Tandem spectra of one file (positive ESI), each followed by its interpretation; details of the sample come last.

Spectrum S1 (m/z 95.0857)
# strong, >20%
95.0857 [C7H11+ (precursor)]; 67.0544 [C5H7+]
# weak, <20%
55.0545 [C4H7+]; 93.0701; 53.0389 [C4H5+]; 65.0388 [C5H5+]; 77.0387; 91.0544
Call: Composition C7H11+; not identified further. Eluted at 3.2 min.

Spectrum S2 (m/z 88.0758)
# strong, >20%
88.0758 [C4H10NO+ (precursor)]; 70.0652 [C4H8N+]
# weak, <20%
60.0810 [C3H10N+]; 72.9981; 56.0498 [C3H6N+]; 58.0654 [C3H8N+]; 60.0446 [C2H6NO+]; 71.0492 [C4H7O+]; 60.0749; 71.0128
Call: Likely formula C4H9NO ([M+H]+, ion C4H10NO+). Eluted at 3.6 min.
Possible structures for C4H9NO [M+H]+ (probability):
  2-(1-Aziridinyl)ethanol, OCCN1CC1: 16%
  butanal oxime, CCCC=NO: 3%
  N-propylformamide, CCCNC=O: 3%
  none of these: 78%

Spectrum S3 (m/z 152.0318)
# strong, >20%
152.0321 [C5H7NNaO3+ (precursor)]; 124.0371 [C4H7NNaO2+]; 57.0338 [C3H5O+]; 132.0257
# weak, <20%
132.0622; 68.9948 [CH2NaO2+]; 104.9635; 102.0352; 105.9637; 150.0360; 82.0288 [C4H4NO+]; 112.0556; 90.9478; 104.0308
Call: Composition C5H7NNaO3+; not identified further. This ion alone may not settle the call. Eluted at 4.3 min.

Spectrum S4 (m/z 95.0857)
# strong, >20%
95.0857 [C7H11+ (precursor)]; 67.0544 [C5H7+]
# weak, <20%
55.0545 [C4H7+]; 93.0701; 53.0389 [C4H5+]; 65.0388 [C5H5+]; 77.0386; 91.0544; 80.0622
Call: Composition C7H11+; not identified further. Eluted at 4.4 min.

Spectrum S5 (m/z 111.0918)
# strong, >20%
111.0918 [C6H11N2+ (precursor)]
# weak, <20%
70.0653 [C4H8N+]; 78.9945; 83.0606 [C4H7N2+]; 69.0449 [C3H5N2+]; 55.0545 [C4H7+]; 93.0700; 83.0493; 97.0079; 69.0700 [C5H9+]; 55.0181; 91.0543; 67.0544 [C5H7+]; 69.0336
Call: Composition C6H11N2+; not identified further. Eluted at 3.8 min.

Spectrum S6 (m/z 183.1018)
# strong, >20%
183.1021 [C10H15O3+ (precursor)]; 123.0806 [C8H11O+]; 144.9976; 99.0442 [C5H7O2+]; 95.0858 [C7H11+]; 169.0347; 130.9821; 137.0962 [C9H13O+]; 165.0912 [C10H13O2+]; 105.0337 [C7H5O+]; 171.0134; 165.0399; 81.0699 [C6H9+]; 57.0701 [C4H9+]
Call: Composition C10H15O3+; not identified further. Eluted at 3.8 min.
Possible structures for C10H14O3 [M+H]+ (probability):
  7,7-dimethyl-2-oxobicyclo[2.2.1]heptane-1-carboxylic acid, CC1(C)C2CCC1(C(=O)O)C(=O)C2: 15%
  Salinilactone A, CCCCC(=O)C12CC1COC2=O: 9%
  none of these: 76%

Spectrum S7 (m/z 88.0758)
# strong, >20%
88.0758 [C4H10NO+ (precursor)]; 70.0653 [C4H8N+]
# weak, <20%
60.0810 [C3H10N+]; 72.9982; 58.0654 [C3H8N+]; 56.0498 [C3H6N+]; 60.0446 [C2H6NO+]; 71.0493; 71.0129; 61.0109
Call: Composition C4H10NO+; not identified further. Eluted at 3.9 min.

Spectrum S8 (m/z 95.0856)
# strong, >20%
95.0857 [C7H11+ (precursor)]; 67.0544 [C5H7+]
# weak, <20%
55.0545 [C4H7+]; 93.0701; 53.0389 [C4H5+]; 65.0387 [C5H5+]; 68.0497; 77.0387
Call: Composition C7H11+; not identified further. Eluted at 3.8 min.

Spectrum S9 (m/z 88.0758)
# strong, >20%
88.0758 [C4H10NO+ (precursor)]; 70.0653 [C4H8N+]
# weak, <20%
60.0810 [C3H10N+]; 72.9982; 58.0654 [C3H8N+]; 56.0497 [C3H6N+]; 71.0493 [C4H7O+]; 60.0446 [C2H6NO+]; 68.0496
Call: Composition C4H10NO+; not identified further. Eluted at 4.5 min.

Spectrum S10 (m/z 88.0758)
# strong, >20%
88.0758 [C4H10NO+ (precursor)]; 70.0652 [C4H8N+]
# weak, <20%
60.0810 [C3H10N+]; 72.9982; 58.0653 [C3H8N+]; 60.0446 [C2H6NO+]; 56.0497 [C3H6N+]; 71.0492 [C4H7O+]; 60.0748; 71.0128
Call: Likely formula C4H9NO ([M+H]+, ion C4H10NO+). Eluted at 3.8 min.
Possible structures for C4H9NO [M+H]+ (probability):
  2-(1-Aziridinyl)ethanol, OCCN1CC1: 16%
  butanal oxime, CCCC=NO: 3%
  N-propylformamide, CCCNC=O: 3%
  none of these: 78%

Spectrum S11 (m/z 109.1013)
# strong, >20%
109.1014 [C8H13+ (precursor)]; 67.0544 [C5H7+]; 81.0700 [C6H9+]
# weak, <20%
79.0544 [C6H7+]; 94.0415; 72.9373; 55.0546 [C4H7+]; 90.9477; 69.0700 [C5H9+]; 81.0338; 91.0545; 107.0857; 53.0389; 107.0494
Call: Composition C8H13+; not identified further. Eluted at 3.9 min.

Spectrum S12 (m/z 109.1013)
# strong, >20%
67.0544 [C5H7+]; 109.1014 [C8H13+ (precursor)]; 81.0700 [C6H9+]
# weak, <20%
79.0543 [C6H7+]; 94.0415; 55.0545 [C4H7+]; 72.9373; 90.9477; 91.0545; 107.0856; 69.0701; 95.0494; 53.0389; 107.0494
Call: Composition C8H13+; not identified further. Eluted at 3.1 min.

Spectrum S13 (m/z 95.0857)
# strong, >20%
95.0857 [C7H11+ (precursor)]; 67.0544 [C5H7+]
# weak, <20%
55.0545 [C4H7+]; 93.0701; 53.0389 [C4H5+]; 65.0387 [C5H5+]; 77.0387; 80.0621
Call: Composition C7H11+; not identified further. Eluted at 4.6 min.

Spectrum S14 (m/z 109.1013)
# strong, >20%
109.1013 [C8H13+ (precursor)]; 67.0544 [C5H7+]; 81.0700 [C6H9+]
# weak, <20%
79.0543 [C6H7+]; 94.0415; 72.9372; 55.0546 [C4H7+]; 90.9477; 91.0544; 95.0492; 107.0858; 107.0493; 69.0699; 53.0388
Call: Composition C8H13+; not identified further. Eluted at 4.4 min.

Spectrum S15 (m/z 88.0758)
# strong, >20%
88.0758 [C4H10NO+ (precursor)]; 70.0652 [C4H8N+]
# weak, <20%
60.0810 [C3H10N+]; 72.9982; 56.0497 [C3H6N+]; 58.0654 [C3H8N+]; 60.0446 [C2H6NO+]; 60.0748; 71.0492 [C4H7O+]; 68.0495
Call: Likely formula C4H9NO ([M+H]+, ion C4H10NO+). Eluted at 3.1 min.
Possible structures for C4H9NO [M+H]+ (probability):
  2-(1-Aziridinyl)ethanol, OCCN1CC1: 16%
  butanal oxime, CCCC=NO: 3%
  N-propylformamide, CCCNC=O: 3%
  none of these: 78%

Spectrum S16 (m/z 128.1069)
# strong, >20%
128.1071 [C7H14NO+ (precursor)]; 83.0857 [C6H11+]; 82.0653 [C5H8N+]
# weak, <20%
55.0546 [C4H7+]; 58.0653 [C3H8N+]; 100.0757 [C5H10NO+]; 58.0290 [C2H4NO+]; 110.0601; 96.0445; 111.0444; 70.9954; 69.0698 [C5H9+]; 62.9920
Call: Composition C7H14NO+; not identified further. Eluted at 3.4 min.
Possible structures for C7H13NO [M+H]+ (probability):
  N-Cyclohexylformamide, O=CNC1CCCCC1: 21%
  none of these: 79%

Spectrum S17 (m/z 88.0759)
# strong, >20%
88.0759 [C4H10NO+ (precursor)]; 70.0653 [C4H8N+]
# weak, <20%
60.0810 [C3H10N+]; 72.9981; 56.0498 [C3H6N+]; 58.0654 [C3H8N+]; 60.0447 [C2H6NO+]; 60.0748; 71.0492; 68.0497
Call: Composition C4H10NO+; not identified further. Eluted at 3.3 min.

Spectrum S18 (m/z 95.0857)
# strong, >20%
95.0857 [C7H11+ (precursor)]; 67.0544 [C5H7+]
# weak, <20%
55.0545 [C4H7+]; 93.0701; 53.0389 [C4H5+]; 65.0388 [C5H5+]; 77.0387; 91.0545
Call: Composition C7H11+; not identified further. Eluted at 4.0 min.

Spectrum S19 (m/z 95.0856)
# strong, >20%
95.0857 [C7H11+ (precursor)]; 67.0544 [C5H7+]
# weak, <20%
55.0545 [C4H7+]; 93.0701; 53.0389 [C4H5+]; 65.0388 [C5H5+]; 77.0387; 91.0543
Call: Composition C7H11+; not identified further. Eluted at 3.4 min.

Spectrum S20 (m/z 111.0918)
# strong, >20%
111.0918 [C6H11N2+ (precursor)]
# weak, <20%
55.0545 [C4H7+]; 93.0700; 70.0653 [C4H8N+]; 83.0493; 96.0683; 83.0605 [C4H7N2+]; 55.0182; 97.0079; 69.0700 [C5H9+]; 67.0544 [C5H7+]; 83.0856; 69.0448 [C3H5N2+]; 91.0544
Call: Composition C6H11N2+; not identified further. Eluted at 3.6 min.

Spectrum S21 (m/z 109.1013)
# strong, >20%
109.1014 [C8H13+ (precursor)]; 67.0544 [C5H7+]; 81.0700 [C6H9+]
# weak, <20%
79.0544 [C6H7+]; 94.0415; 72.9373; 55.0545 [C4H7+]; 90.9480; 95.0493; 107.0857; 81.0336; 69.0700; 106.9437; 53.0389
Call: Composition C8H13+; not identified further. Eluted at 3.5 min.

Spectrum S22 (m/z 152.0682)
# strong, >20%
152.0684 [C6H11NNaO2+ (precursor)]
# weak, <20%
124.0370 [C4H7NNaO2+]; 57.0338 [C3H5O+]; 132.0257; 132.0621; 68.9948 [CH2NaO2+]; 102.0351; 150.0362; 82.0290 [C4H4NO+]; 112.0560; 104.0307; 135.0417 [C6H8NaO2+]; 150.0729; 104.9635
Call: Composition C6H11NNaO2+; not identified further. This ion alone may not settle the call. Eluted at 4.2 min.

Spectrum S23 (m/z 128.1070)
# strong, >20%
128.1072 [C7H14NO+ (precursor)]; 83.0856 [C6H11+]; 82.0652 [C5H8N+]
# weak, <20%
55.0545 [C4H7+]; 58.0654 [C3H8N+]; 100.0758 [C5H10NO+]; 58.0290 [C2H4NO+]; 72.0446 [C3H6NO+]; 110.0603; 110.0965 [C7H12N+]; 57.0702 [C4H9+]; 111.0443; 71.0492 [C4H7O+]; 89.9654
Call: Composition C7H14NO+; not identified further. Eluted at 3.8 min.

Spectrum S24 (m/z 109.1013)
# strong, >20%
109.1014 [C8H13+ (precursor)]; 67.0544 [C5H7+]; 81.0700 [C6H9+]
# weak, <20%
79.0544 [C6H7+]; 72.9372; 94.0415; 55.0545 [C4H7+]; 90.9478; 107.0857; 91.0543; 69.0700; 107.0493; 53.0389; 106.9437
Call: Composition C8H13+; not identified further. Eluted at 3.7 min.

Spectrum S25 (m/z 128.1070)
# strong, >20%
128.1072 [C7H14NO+ (precursor)]; 82.0653 [C5H8N+]; 83.0857 [C6H11+]; 55.0545 [C4H7+]
# weak, <20%
100.0760 [C5H10NO+]; 110.0969 [C7H12N+]; 58.0290 [C2H4NO+]; 69.0336 [C4H5O+]; 110.0604; 58.0653 [C3H8N+]; 86.0966 [C5H12N+]; 69.0701 [C5H9+]; 86.0602 [C4H8NO+]; 94.8974
Call: Composition C7H14NO+; not identified further. Eluted at 4.4 min.

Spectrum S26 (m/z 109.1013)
# strong, >20%
109.1014 [C8H13+ (precursor)]; 67.0544 [C5H7+]; 81.0700 [C6H9+]
# weak, <20%
79.0543 [C6H7+]; 94.0415; 72.9372; 55.0545 [C4H7+]; 90.9479; 107.0857; 69.0701 [C5H9+]; 91.0543; 95.0492; 81.0336; 107.0493
Call: Composition C8H13+; not identified further. Eluted at 3.3 min.

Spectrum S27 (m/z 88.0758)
# strong, >20%
88.0758 [C4H10NO+ (precursor)]; 70.0653 [C4H8N+]
# weak, <20%
60.0811 [C3H10N+]; 72.9982; 56.0498 [C3H6N+]; 58.0654 [C3H8N+]; 60.0446 [C2H6NO+]; 71.0492 [C4H7O+]; 60.0749
Call: Likely formula C4H9NO ([M+H]+, ion C4H10NO+). Eluted at 4.3 min.
Possible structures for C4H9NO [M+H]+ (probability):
  2-(1-Aziridinyl)ethanol, OCCN1CC1: 16%
  butanal oxime, CCCC=NO: 3%
  N-propylformamide, CCCNC=O: 3%
  none of these: 78%

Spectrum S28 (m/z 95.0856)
# strong, >20%
95.0857 [C7H11+ (precursor)]; 67.0544 [C5H7+]
# weak, <20%
55.0545 [C4H7+]; 93.0701; 53.0389 [C4H5+]; 65.0388 [C5H5+]; 91.0544
Call: Composition C7H11+; not identified further. Eluted at 3.6 min.

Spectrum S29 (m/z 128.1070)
# strong, >20%
128.1072 [C7H14NO+ (precursor)]; 83.0857 [C6H11+]; 82.0653 [C5H8N+]; 58.0654 [C3H8N+]; 55.0545 [C4H7+]
# weak, <20%
100.0759 [C5H10NO+]; 58.0290 [C2H4NO+]; 110.0602; 68.0496 [C4H6N+]; 86.0603 [C4H8NO+]; 72.0444 [C3H6NO+]; 86.0964 [C5H12N+]; 83.0492 [C5H7O+]; 110.0969 [C7H12N+]
Call: Composition C7H14NO+; not identified further. Eluted at 3.2 min.

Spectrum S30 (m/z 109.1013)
# strong, >20%
109.1014 [C8H13+ (precursor)]; 67.0544 [C5H7+]; 81.0700 [C6H9+]
# weak, <20%
79.0543 [C6H7+]; 94.0415; 72.9372; 55.0545 [C4H7+]; 90.9479; 91.0544; 69.0700 [C5H9+]; 107.0858; 107.0493; 95.0493; 81.0336
Call: Composition C8H13+; not identified further. Eluted at 4.6 min.

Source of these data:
Acquired on: Q Exactive HF
Sample: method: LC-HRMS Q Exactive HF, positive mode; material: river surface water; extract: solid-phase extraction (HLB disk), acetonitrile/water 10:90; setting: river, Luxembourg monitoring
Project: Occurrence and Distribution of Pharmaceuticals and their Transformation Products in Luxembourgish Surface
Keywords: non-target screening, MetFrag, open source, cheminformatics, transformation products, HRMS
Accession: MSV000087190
